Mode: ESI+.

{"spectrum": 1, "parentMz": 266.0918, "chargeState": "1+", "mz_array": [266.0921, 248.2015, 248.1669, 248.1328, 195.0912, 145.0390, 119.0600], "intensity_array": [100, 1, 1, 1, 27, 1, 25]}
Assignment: Likely formula C15H11N3O2 ([M+H]+, ion C15H12N3O2+). It comes off at 385 s.
Annotated peaks: 119.0600 = C7H7N2+; 195.0912 = C13H11N2+ loss of C2HNO2; 266.0921 = precursor

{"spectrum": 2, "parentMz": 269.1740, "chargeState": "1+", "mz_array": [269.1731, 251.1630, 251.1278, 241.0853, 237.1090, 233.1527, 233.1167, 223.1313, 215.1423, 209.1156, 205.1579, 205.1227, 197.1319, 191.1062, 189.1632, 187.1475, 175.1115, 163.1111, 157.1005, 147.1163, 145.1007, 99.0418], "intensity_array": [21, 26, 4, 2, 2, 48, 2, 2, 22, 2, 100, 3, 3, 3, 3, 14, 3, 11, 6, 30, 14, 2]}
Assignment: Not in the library, but it fragments like Zaluzanin C, 15-hydroxy (C=C1C(=O)OC2C1CCC(=C)C1CC(O)C(CO)C12) offset by +4.0313 = +H4. Ion C15H25O4+, neutral C15H24O4. Likely change: four more hydrogens. The formula is firmer than the structure. It comes off at 295 s.
Annotated peaks: 145.1007 = C11H13+; 147.1163 = C11H15+; 157.1005 = C12H13+; 163.1111 = C11H15O+; 187.1475 = C14H19+ loss of CH6O4; 189.1632 = C14H21+ loss of CH4O4; 191.1062 = C12H15O2+ loss of C3H10O2; 197.1319 = C15H17+ loss of H8O4; 205.1579 = C14H21O+ loss of CH2O2 + H2O; 215.1423 = C15H19O+ loss of 3 H2O; 233.1527 = C15H21O2+ loss of 2 H2O; 251.1630 = C15H23O3+ loss of H2O; 269.1731 = precursor

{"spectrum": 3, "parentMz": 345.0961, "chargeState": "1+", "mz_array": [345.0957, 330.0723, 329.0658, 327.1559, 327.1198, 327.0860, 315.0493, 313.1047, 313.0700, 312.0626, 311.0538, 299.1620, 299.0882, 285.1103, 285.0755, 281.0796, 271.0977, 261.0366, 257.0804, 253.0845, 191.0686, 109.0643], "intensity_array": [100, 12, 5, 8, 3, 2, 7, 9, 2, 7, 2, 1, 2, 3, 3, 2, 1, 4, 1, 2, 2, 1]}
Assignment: Likely formula C18H16O7 ([M+H]+, ion C18H17O7+). It comes off at 335 s.
Annotated peaks: 109.0643 = C7H9O+; 253.0845 = C16H13O3+ loss of C2H4O4; 257.0804 = C15H13O4+ loss of C3H4O3; 281.0796 = C17H13O4+ loss of CH2O2 + H2O; 285.0755 = C16H13O5+ loss of C2H4O2; 311.0538 = C17H11O6+ loss of CH6O; 312.0626 = C17H12O6+•; 313.0700 = C17H13O6+ loss of CH4O; 315.0493 = C16H11O7+ loss of C2H6; 327.0860 = C18H15O6+ loss of H2O; 330.0723 = C17H14O7+•; 345.0957 = precursor

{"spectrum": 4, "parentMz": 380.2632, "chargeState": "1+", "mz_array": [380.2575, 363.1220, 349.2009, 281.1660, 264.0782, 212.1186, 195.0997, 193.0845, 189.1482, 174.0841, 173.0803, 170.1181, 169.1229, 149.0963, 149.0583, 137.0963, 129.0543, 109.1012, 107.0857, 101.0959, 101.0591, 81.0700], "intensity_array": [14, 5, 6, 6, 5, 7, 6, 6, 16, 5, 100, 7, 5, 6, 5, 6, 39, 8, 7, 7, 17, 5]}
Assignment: Likely formula C18H34O7 ([M+NH4]+, ion C18H38NO7+). It comes off at 461 s.
Possible structures for C18H34O7 [M+NH4]+ (probability): 6-[2-[2-(2-hexoxyethoxy)ethoxy]ethoxy]-6-oxohexanoic acid, CCCCCCOCCOCCOCCOC(=O)CCCCC(=O)O: 10%; 6-[1-(1,1-dibutoxyethoxy)ethoxy]-6-oxohexanoic acid, CCCCOC(C)(OCCCC)OC(C)OC(=O)CCCCC(=O)O: 3%; something else: 87%
Annotated peaks: 81.0700 = C6H9+; 101.0591 = C5H9O2+; 101.0959 = C6H13O+; 107.0857 = C8H11+; 109.1012 = C8H13+; 129.0543 = C6H9O3+; 137.0963 = C9H13O+; 149.0583 = C9H9O2+; 149.0963 = C10H13O+; 173.0803 = C8H13O4+; 189.1482 = C10H21O3+; 193.0845 = C11H13O3+

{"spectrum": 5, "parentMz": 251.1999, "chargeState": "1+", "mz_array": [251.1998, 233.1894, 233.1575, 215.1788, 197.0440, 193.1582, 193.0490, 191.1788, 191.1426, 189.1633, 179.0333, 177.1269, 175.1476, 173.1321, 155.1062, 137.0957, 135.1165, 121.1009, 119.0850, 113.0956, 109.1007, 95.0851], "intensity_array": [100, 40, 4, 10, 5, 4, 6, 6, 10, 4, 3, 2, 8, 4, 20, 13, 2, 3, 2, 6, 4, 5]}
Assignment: Likely formula C16H26O2 ([M+H]+, ion C16H27O2+). It comes off at 469 s.
Annotated peaks: 95.0851 = C7H11+; 109.1007 = C8H13+; 113.0956 = C7H13O+; 119.0850 = C9H11+; 121.1009 = C9H13+; 135.1165 = C10H15+; 137.0957 = C9H13O+; 155.1062 = C9H15O2+ loss of C7H12; 173.1321 = C13H17+ loss of C3H10O2; 175.1476 = C13H19+ loss of C3H8O2; 177.1269 = C12H17O+ loss of C4H10O; 189.1633 = C14H21+ loss of C2H6O2; 191.1426 = C13H19O+ loss of C3H8O; 191.1788 = C14H23+ loss of C2H4O2; 193.1582 = C13H21O+ loss of C3H6O; 215.1788 = C16H23+ loss of 2 H2O; 233.1894 = C16H25O+ loss of H2O; 251.1998 = precursor

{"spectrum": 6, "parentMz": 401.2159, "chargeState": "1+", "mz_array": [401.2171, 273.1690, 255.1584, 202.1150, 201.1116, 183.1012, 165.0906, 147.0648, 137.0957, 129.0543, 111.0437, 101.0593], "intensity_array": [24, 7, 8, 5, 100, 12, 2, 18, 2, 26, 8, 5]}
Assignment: The ion is C20H33O8+. It comes off at 516 s.
Annotated peaks: 101.0593 = C5H9O2+; 111.0437 = C6H7O2+; 129.0543 = C6H9O3+; 147.0648 = C6H11O4+; 183.1012 = C10H15O3+; 201.1116 = C10H17O4+; 255.1584 = C14H23O4+; 273.1690 = C14H25O5+; 401.2171 = precursor

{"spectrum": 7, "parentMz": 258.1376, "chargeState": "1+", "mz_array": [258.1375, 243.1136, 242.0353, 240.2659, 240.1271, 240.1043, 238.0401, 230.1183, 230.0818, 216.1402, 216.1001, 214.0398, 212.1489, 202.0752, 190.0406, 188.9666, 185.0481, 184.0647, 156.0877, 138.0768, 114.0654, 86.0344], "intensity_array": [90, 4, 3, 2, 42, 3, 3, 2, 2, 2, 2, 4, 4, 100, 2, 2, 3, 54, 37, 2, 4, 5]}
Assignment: Terbutrynesulfoxide, C10H19N5OS, [M+H]+, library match (level 2). SMILES c1(NC(C)(C)C)nc(NCC)nc(S(C)=O)n1. It comes off at 362 s.
Annotated peaks: 114.0654 = C4H8N3O+; 138.0768 = C5H8N5+; 156.0877 = C5H10N5O+; 184.0647 = C6H10N5S+ loss of C4H10O; 185.0481 = C6H9N4OS+ (*c1nc(NCC)nc(S(C)=O)n1); 202.0752 = C6H12N5OS+ (*Nc1nc(NCC)nc(S(C)=O)n1); 212.1489 = C9H18N5O+ loss of CH2S; 240.1271 = C10H18N5S+ loss of H2O; 258.1375 = precursor

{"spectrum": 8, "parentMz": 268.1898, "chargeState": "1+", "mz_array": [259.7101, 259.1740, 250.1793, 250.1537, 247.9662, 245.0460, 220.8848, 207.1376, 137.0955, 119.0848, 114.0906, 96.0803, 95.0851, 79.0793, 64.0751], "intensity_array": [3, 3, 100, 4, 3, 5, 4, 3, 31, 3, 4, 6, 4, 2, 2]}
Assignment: Likely formula C15H25NO3 ([M+H]+, ion C15H26NO3+). It comes off at 413 s.
Possible structures for C15H25NO3 [M+H]+ (probability): 2-[1-[(2-oxoazepan-1-yl)methyl]cyclohexyl]acetic acid, O=C(O)CC1(CN2CCCCCC2=O)CCCCC1: 45%; something else: 55%
Annotated peaks: 96.0803 = C6H10N+; 114.0906 = C6H12NO+; 137.0955 = C9H13O+; 250.1793 = C15H24NO2+ loss of H2O

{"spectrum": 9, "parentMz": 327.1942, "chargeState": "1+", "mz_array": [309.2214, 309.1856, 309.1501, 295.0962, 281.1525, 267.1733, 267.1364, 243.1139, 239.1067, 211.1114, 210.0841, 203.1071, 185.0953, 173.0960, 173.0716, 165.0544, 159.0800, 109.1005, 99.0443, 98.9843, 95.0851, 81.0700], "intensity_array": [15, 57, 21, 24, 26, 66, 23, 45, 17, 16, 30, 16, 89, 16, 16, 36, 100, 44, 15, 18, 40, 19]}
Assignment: The ion is C21H27O3+. It comes off at 505 s.
Annotated peaks: 81.0700 = C6H9+; 95.0851 = C7H11+; 99.0443 = C5H7O2+; 109.1005 = C8H13+; 159.0800 = C11H11O+; 165.0544 = C9H9O3+; 173.0960 = C12H13O+; 185.0953 = C13H13O+; 211.1114 = C15H15O+; 239.1067 = C16H15O2+ loss of C5H12O; 267.1364 = C18H19O2+ loss of C3H8O; 267.1733 = C19H23O+ loss of C2H4O2; 281.1525 = C19H21O2+ loss of C2H6O

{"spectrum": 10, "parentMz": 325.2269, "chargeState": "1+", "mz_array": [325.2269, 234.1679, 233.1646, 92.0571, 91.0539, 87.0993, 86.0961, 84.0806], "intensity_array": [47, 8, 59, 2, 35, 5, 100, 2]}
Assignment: Best structure, with high confidence: Denatonium, CC[N+](CC)(CC(=O)Nc1c(C)cccc1C)Cc1ccccc1 (C21H29N2O, [M]+). It comes off at 336 s.
Possible structures for C21H29N2O [M]+ (probability): Denatonium, CC[N+](CC)(CC(=O)Nc1c(C)cccc1C)Cc1ccccc1: 90%; something else: 10%
Annotated peaks: 86.0961 = C5H12N+; 91.0539 = C7H7+ benzyl/tropylium; 233.1646 = C14H21N2O+ loss of C7H8; 325.2269 = precursor

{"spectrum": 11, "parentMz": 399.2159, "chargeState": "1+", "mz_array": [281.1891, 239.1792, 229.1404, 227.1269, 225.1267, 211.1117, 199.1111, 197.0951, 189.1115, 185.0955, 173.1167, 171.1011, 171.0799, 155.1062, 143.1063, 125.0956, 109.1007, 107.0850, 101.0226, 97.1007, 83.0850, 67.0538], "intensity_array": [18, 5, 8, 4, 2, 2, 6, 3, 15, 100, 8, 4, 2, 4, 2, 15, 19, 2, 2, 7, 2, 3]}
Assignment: The ion is C24H31O5+. It comes off at 453 s.
Annotated peaks: 97.1007 = C7H13+; 109.1007 = C8H13+; 125.0956 = C8H13O+; 171.1011 = C9H15O3+; 173.1167 = C9H17O3+; 185.0955 = C13H13O+; 189.1115 = C9H17O4+; 199.1111 = C14H15O+; 227.1269 = C12H19O4+; 239.1792 = C18H23+; 281.1891 = C20H25O+

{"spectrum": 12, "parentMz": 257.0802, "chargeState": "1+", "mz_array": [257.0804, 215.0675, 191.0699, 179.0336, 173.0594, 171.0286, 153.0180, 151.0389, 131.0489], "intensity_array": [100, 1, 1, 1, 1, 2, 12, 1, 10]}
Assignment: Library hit: Pinocembrin; C15H12O4; [M+H]+; O=C1CC(c2ccccc2)Oc2cc(O)cc(O)c21. Regioisomers cannot be ruled out by MS2. It comes off at 459 s.
Annotated peaks: 131.0489 = C9H7O+; 151.0389 = C8H7O3+; 153.0180 = C7H5O4+; 173.0594 = C11H9O2+ loss of C4H4O2; 179.0336 = C9H7O4+ (*C1CC(=O)c2c(O)cc(O)cc2O1); 191.0699 = C11H11O3+ loss of C4H2O; 257.0804 = precursor

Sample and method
Source given for the study: environmental samples
MS platform: LTQ Orbitrap Elite
This injection: material: sea spray aerosol on filter
Study: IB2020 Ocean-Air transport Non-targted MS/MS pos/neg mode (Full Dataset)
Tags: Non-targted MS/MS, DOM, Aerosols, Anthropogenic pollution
